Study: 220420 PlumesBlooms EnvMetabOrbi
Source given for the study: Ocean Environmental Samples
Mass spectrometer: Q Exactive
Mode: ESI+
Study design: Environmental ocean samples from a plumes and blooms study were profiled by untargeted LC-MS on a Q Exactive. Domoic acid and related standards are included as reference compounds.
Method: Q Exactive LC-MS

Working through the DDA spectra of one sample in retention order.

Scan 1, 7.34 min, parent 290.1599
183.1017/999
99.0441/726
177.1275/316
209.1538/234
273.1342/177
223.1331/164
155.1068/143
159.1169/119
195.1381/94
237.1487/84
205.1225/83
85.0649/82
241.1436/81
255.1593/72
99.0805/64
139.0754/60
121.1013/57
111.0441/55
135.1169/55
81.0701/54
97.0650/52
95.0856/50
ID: Best ion formula, uncertain: C13H24NO6+. Confidence 0.80.
Peak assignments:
273.1342 C13H21O6+ (NH3 lost)
195.1381 C12H19O2+ (CH5NO4 lost)
183.1017 C10H15O3+
177.1275 C12H17O+
159.1169 C12H15+
155.1068 C9H15O2+
139.0754 C8H11O2+
135.1169 C10H15+
121.1013 C9H13+
111.0441 C6H7O2+
99.0805 C6H11O+
99.0441 C5H7O2+
97.0650 C6H9O+
95.0856 C7H11+
85.0649 C5H9O+
81.0701 C6H9+

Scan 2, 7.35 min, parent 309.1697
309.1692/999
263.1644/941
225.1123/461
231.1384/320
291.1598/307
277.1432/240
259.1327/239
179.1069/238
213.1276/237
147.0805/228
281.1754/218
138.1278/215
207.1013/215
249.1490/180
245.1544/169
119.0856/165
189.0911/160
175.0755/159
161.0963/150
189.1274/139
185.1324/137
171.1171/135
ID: Composition C17H25O5+; not identified further. Confidence 0.96.
Peak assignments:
309.1692 C17H25O5+ precursor
291.1598 C17H23O4+ (H2O lost)
281.1754 C16H25O4+ (CO lost)
277.1432 C16H21O4+ (CH4O lost)
263.1644 C16H23O3+ (CH2O2 lost)
259.1327 C16H19O3+ (CH6O2 lost)
249.1490 C15H21O3+ (C2H4O2 lost)
245.1544 C16H21O2+ (CH2O2 + H2O lost)
231.1384 C15H19O2+ (C2H6O3 lost)
225.1123 C12H17O4+ (C5H8O lost)
213.1276 C15H17O+ (C2H8O4 lost)
207.1013 C12H15O3+
189.1274 C13H17O+
189.0911 C12H13O2+
185.1324 C14H17+
179.1069 C11H15O2+
175.0755 C11H11O2+
171.1171 C13H15+
161.0963 C11H13O+
147.0805 C10H11O+
119.0856 C9H11+

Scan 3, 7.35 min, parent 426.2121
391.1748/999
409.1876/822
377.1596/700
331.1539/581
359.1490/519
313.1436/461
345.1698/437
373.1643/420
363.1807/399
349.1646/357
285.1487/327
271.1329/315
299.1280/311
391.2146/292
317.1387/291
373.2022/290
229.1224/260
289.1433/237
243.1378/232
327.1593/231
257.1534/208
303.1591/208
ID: Ion C21H32NO8+, likely [M+NH4]+ of C21H28O8; structure open. Confidence 0.95.
Peak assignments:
391.1748 C21H27O7+ (H2O + NH3 lost)
377.1596 C20H25O7+ (CH7NO lost)
373.1643 C21H25O6+ (2 H2O + NH3 lost)
363.1807 C20H27O6+ (CH5NO2 lost)
359.1490 C20H23O6+ (CH9NO2 lost)
349.1646 C19H25O6+ (C2H7NO2 lost)
345.1698 C20H25O5+ (CH7NO3 lost)
331.1539 C19H23O5+ (C2H9NO3 lost)
327.1593 C20H23O4+ (CH9NO4 lost)
317.1387 C18H21O5+
313.1436 C19H21O4+
303.1591 C18H23O4+
299.1280 C18H19O4+
289.1433 C17H21O4+
285.1487 C18H21O3+
257.1534 C17H21O2+
243.1378 C16H19O2+
229.1224 C15H17O2+

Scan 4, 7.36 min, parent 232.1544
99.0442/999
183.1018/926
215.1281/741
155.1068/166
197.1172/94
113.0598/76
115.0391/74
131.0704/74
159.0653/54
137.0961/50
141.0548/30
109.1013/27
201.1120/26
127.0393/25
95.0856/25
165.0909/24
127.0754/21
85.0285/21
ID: Composition C11H22NO4+; not identified further. Likely class: Keto acids and derivatives. Confidence 1.00.
Peak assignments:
215.1281 C11H19O4+ (NH3 lost)
197.1172 C11H17O3+ (H2O + NH3 lost)
183.1018 C10H15O3+ (CH7NO lost)
159.0653 C7H11O4+ (C4H11N lost)
155.1068 C9H15O2+ (C2H7NO2 lost)
137.0961 C9H13O+ (C2H9NO3 lost)
131.0704 C6H11O3+
115.0391 C5H7O3+
113.0598 C6H9O2+
99.0442 C5H7O2+

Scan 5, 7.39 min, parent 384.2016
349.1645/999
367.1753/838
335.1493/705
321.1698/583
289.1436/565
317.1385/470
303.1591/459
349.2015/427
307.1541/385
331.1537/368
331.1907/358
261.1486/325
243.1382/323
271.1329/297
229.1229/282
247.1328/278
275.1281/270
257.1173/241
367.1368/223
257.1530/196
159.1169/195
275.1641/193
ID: Ion C19H30NO7+, likely [M+NH4]+ of C19H26O7; structure open. Confidence 0.97.
Peak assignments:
367.1753 C19H27O7+ (NH3 lost)
349.1645 C19H25O6+ (H2O + NH3 lost)
335.1493 C18H23O6+ (CH7NO lost)
331.1537 C19H23O5+ (2 H2O + NH3 lost)
321.1698 C18H25O5+ (CH5NO2 lost)
317.1385 C18H21O5+ (CH9NO2 lost)
307.1541 C17H23O5+ (C2H7NO2 lost)
303.1591 C18H23O4+ (CH7NO3 lost)
289.1436 C17H21O4+ (C2H9NO3 lost)
275.1641 C17H23O3+
275.1281 C16H19O4+
271.1329 C17H19O3+
261.1486 C16H21O3+
257.1530 C17H21O2+
257.1173 C16H17O3+
247.1328 C15H19O3+
243.1382 C16H19O2+
159.1169 C12H15+

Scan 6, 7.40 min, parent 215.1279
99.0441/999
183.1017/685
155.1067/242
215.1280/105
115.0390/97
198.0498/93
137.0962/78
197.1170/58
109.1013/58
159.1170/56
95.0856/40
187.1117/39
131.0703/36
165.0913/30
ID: Composition C11H19O4+; not identified further. Likely class: Keto acids and derivatives. Confidence 1.00.
Peak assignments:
215.1280 C11H19O4+ precursor
197.1170 C11H17O3+ (H2O lost)
183.1017 C10H15O3+ (CH4O lost)
155.1067 C9H15O2+ (C2H4O2 lost)
137.0962 C9H13O+ (C2H6O3 lost)
115.0390 C5H7O3+
109.1013 C8H13+
99.0441 C5H7O2+
95.0856 C7H11+

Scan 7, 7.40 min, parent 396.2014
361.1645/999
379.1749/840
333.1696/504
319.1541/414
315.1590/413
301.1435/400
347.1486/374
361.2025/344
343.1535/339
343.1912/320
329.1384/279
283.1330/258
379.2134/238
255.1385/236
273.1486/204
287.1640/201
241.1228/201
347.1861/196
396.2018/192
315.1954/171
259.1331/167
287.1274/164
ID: Ion C20H30NO7+, likely [M+NH4]+ of C20H26O7; structure open. Confidence 0.97.
Peak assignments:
396.2018 C20H30NO7+ precursor
379.1749 C20H27O7+ (NH3 lost)
361.1645 C20H25O6+ (H2O + NH3 lost)
347.1486 C19H23O6+ (CH7NO lost)
343.1535 C20H23O5+ (2 H2O + NH3 lost)
333.1696 C19H25O5+ (CH5NO2 lost)
329.1384 C19H21O5+ (CH9NO2 lost)
319.1541 C18H23O5+ (C2H7NO2 lost)
315.1590 C19H23O4+ (CH7NO3 lost)
301.1435 C18H21O4+ (C2H9NO3 lost)
287.1640 C18H23O3+
287.1274 C17H19O4+
283.1330 C18H19O3+
273.1486 C17H21O3+
259.1331 C16H19O3+
255.1385 C17H19O2+

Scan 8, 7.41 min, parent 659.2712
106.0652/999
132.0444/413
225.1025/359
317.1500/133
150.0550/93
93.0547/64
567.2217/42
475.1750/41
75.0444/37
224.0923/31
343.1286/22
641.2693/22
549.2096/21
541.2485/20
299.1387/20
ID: Ion C35H39N4O9+, likely [M+H]+ of C35H38N4O9; structure open. Likely class: Benzene and substituted derivatives. Confidence 0.92.
Peak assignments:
475.1750 C28H27O7+
317.1500 C17H21N2O4+
225.1025 C14H13N2O+
150.0550 C8H8NO2+
132.0444 C8H6NO+
106.0652 C7H8N+
93.0547 C3H9O3+
Chance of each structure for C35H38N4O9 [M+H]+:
O=C(Nc1ccc(Cc2ccc(NC(=O)OCC(O)CO)cc2)cc1)Nc1ccc(Cc2ccc(NC(=O)OCC(O)CO)cc2)cc1 (in silico) 20%
none of these 80%

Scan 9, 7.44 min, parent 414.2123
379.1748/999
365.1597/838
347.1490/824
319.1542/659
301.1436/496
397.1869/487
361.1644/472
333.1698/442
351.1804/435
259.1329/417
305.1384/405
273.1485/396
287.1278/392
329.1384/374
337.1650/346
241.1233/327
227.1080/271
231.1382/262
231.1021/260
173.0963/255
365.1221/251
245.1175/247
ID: Ion C20H32NO8+, likely [M+NH4]+ of C20H28O8; structure open. Confidence 0.98.
Peak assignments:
397.1869 C20H29O8+ (NH3 lost)
379.1748 C20H27O7+ (H2O + NH3 lost)
365.1597 C19H25O7+ (CH7NO lost)
361.1644 C20H25O6+ (2 H2O + NH3 lost)
351.1804 C19H27O6+ (CH5NO2 lost)
347.1490 C19H23O6+ (CH9NO2 lost)
337.1650 C18H25O6+ (C2H7NO2 lost)
333.1698 C19H25O5+ (CH7NO3 lost)
329.1384 C19H21O5+ (CH11NO3 lost)
319.1542 C18H23O5+ (C2H9NO3 lost)
305.1384 C17H21O5+
301.1436 C18H21O4+
287.1278 C17H19O4+
273.1485 C17H21O3+
231.1382 C15H19O2+
173.0963 C12H13O+

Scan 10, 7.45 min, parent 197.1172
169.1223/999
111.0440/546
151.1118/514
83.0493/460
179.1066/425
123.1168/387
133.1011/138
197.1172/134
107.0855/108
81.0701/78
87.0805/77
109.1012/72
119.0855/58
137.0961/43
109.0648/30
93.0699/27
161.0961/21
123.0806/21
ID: Composition C11H17O3+; not identified further. Confidence 0.99.
Peak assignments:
197.1172 C11H17O3+ precursor
179.1066 C11H15O2+ (H2O lost)
169.1223 C10H17O2+ (CO lost)
151.1118 C10H15O+ (CH2O2 lost)
137.0961 C9H13O+ (C2H4O2 lost)
133.1011 C10H13+ (CH2O2 + H2O lost)
123.1168 C9H15+ (C2H2O3 lost)
119.0855 C9H11+ (C2H6O3 lost)
111.0440 C6H7O2+ (C5H10O lost)
109.1012 C8H13+ (C3H4O3 lost)
107.0855 C8H11+ (C3H6O3 lost)
87.0805 C5H11O+
83.0493 C5H7O+
81.0701 C6H9+

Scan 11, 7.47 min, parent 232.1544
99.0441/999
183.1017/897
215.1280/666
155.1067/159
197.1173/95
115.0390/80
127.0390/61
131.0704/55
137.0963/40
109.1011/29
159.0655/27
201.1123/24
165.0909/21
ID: Composition C11H22NO4+; not identified further. Likely class: Keto acids and derivatives. Confidence 1.00.
Peak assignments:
215.1280 C11H19O4+ (NH3 lost)
197.1173 C11H17O3+ (H2O + NH3 lost)
183.1017 C10H15O3+ (CH7NO lost)
155.1067 C9H15O2+ (C2H7NO2 lost)
137.0963 C9H13O+ (C2H9NO3 lost)
131.0704 C6H11O3+
127.0390 C6H7O3+
115.0390 C5H7O3+
99.0441 C5H7O2+

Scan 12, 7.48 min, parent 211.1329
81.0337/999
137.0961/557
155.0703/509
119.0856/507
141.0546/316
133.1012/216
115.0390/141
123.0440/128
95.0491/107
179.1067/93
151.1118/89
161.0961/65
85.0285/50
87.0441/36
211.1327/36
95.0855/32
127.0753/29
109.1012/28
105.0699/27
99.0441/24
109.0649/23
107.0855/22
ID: Composition C12H19O3+; not identified further. Confidence 1.00.
Peak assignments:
211.1327 C12H19O3+ precursor
179.1067 C11H15O2+ (CH4O lost)
161.0961 C11H13O+ (CH6O2 lost)
155.0703 C8H11O3+ (C4H8 lost)
151.1118 C10H15O+ (C2H4O2 lost)
141.0546 C7H9O3+ (C5H10 lost)
137.0961 C9H13O+ (C3H6O2 lost)
133.1012 C10H13+ (C2H6O3 lost)
123.0440 C7H7O2+ (C5H12O lost)
119.0856 C9H11+ (C3H8O3 lost)
115.0390 C5H7O3+ (C7H12 lost)
95.0491 C6H7O+
85.0285 C4H5O2+
81.0337 C5H5O+
